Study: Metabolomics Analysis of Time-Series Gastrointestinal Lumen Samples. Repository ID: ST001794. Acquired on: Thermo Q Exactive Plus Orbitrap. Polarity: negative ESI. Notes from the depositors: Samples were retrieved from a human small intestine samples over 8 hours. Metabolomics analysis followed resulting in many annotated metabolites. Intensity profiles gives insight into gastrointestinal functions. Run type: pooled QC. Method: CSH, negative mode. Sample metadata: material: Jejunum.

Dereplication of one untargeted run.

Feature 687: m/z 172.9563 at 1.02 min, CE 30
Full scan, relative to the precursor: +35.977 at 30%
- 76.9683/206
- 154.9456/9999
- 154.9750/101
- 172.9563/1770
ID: Ion formula C7H3Cl2O-; adduct and structure open. Possibly formed in the source. (p = 0.97)

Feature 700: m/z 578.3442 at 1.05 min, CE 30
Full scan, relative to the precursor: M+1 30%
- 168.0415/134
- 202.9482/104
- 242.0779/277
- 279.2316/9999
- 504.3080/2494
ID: Ion formula C28H53NO9P-; adduct and structure open. (p = 0.98).
Assigned peaks: 504.3080 C25H47NO7P-; 279.2316 C18H31O2-

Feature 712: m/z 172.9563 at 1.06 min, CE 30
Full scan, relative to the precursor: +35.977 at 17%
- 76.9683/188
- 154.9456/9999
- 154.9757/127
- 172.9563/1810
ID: Ion formula C7H3Cl2O-; adduct and structure open. Possibly formed in the source. (p = 0.97)
